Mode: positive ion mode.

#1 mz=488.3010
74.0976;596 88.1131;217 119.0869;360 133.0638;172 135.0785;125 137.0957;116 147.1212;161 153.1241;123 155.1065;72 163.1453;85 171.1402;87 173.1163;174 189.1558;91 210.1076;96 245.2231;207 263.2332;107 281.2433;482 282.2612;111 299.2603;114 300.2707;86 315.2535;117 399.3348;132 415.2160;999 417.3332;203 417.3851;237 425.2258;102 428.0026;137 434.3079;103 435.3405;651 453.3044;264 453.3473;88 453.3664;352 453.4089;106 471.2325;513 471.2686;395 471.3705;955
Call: Not annotated. It comes off at 60 s.

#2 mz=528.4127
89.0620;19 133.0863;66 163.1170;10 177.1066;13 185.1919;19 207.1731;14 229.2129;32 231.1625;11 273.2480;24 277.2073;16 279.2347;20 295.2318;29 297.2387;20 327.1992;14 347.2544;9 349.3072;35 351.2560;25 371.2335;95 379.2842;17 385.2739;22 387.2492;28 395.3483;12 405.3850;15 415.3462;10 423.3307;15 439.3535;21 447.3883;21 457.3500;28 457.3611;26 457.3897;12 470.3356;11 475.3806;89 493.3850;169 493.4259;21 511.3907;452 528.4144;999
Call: Unknown. It comes off at 67 s.

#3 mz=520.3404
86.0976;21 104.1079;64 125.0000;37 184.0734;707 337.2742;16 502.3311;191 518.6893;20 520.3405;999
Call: [M+H]+ of LPC 18:2, C26H50NO7P (rule-based lipid annotation). It comes off at 72 s.
Fragment ions: 520.3405 C26H51NO7P+ precursor; 502.3311 C26H49NO6P+ (loss of H2O); 184.0734 C5H15NO4P+; 125.0000 C2H6O4P+; 104.1079 C5H14NO+

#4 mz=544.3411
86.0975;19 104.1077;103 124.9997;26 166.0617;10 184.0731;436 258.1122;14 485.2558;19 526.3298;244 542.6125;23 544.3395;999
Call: Level 3: LPC 20:4 | C28H50NO7P | [M+H]+. Double-bond position and branching are not determined. It comes off at 77 s.
Fragment ions: 544.3395 C28H51NO7P+ precursor; 526.3298 C28H49NO6P+ (loss of H2O); 184.0731 C5H15NO4P+; 124.9997 C2H6O4P+; 104.1077 C5H14NO+

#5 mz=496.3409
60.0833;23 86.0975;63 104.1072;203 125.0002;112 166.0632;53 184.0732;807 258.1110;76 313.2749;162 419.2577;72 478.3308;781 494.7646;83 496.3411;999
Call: Fragments are those of a lysophosphatidylcholine. Mass fits LPC 16:0, C24H50NO7P, as [M+H]+. It comes off at 91 s.
Fragment ions: 496.3411 C24H51NO7P+ precursor; 478.3308 C24H49NO6P+ (loss of H2O); 419.2577 C21H40O6P+ (loss of C3H11NO); 313.2749 C19H37O3+ (loss of C5H14NO4P); 258.1110 C8H21NO6P+; 184.0732 C5H15NO4P+; 166.0632 C5H13NO3P+; 125.0002 C2H6O4P+; 104.1072 C5H14NO+

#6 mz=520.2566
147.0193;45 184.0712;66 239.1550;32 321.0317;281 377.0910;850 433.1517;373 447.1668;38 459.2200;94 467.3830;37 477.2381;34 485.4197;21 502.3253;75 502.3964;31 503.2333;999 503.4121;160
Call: Unassigned. It comes off at 150 s.

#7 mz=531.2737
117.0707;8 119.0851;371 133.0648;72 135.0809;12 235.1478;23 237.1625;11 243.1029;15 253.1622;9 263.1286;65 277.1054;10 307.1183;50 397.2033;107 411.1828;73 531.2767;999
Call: Not annotated. It comes off at 169 s.

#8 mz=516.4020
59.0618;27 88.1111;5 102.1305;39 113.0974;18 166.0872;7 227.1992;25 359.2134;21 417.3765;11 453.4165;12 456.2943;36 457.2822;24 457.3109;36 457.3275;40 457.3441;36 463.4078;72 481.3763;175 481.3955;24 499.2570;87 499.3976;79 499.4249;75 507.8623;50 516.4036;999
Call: No confident match or formula. It comes off at 171 s.

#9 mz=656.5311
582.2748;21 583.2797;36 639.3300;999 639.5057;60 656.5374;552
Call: Unassigned. It comes off at 200 s.

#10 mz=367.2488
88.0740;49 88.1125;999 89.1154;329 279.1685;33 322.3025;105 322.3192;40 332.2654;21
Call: Unassigned. It comes off at 260 s.

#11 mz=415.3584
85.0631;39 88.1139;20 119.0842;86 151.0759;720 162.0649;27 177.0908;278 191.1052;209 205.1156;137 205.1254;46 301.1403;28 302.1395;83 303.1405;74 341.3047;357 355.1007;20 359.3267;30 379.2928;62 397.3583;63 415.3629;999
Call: Not annotated. It comes off at 301 s.

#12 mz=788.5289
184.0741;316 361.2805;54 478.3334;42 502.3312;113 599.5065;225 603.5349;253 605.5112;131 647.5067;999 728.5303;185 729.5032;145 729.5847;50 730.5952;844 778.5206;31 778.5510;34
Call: No confident match or formula. It comes off at 358 s.

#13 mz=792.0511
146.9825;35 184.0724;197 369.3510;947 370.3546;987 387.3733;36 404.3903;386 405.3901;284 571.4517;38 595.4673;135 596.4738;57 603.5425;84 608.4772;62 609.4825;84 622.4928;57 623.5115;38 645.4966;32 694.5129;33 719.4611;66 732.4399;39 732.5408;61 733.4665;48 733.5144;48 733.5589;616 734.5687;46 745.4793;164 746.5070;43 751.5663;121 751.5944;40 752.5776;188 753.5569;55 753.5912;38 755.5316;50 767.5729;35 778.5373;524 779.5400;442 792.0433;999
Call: No confident match or formula. It comes off at 360 s.

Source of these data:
Run type: pooled QC
Method: reversed-phase LC-MS positive mode QTOF
Title: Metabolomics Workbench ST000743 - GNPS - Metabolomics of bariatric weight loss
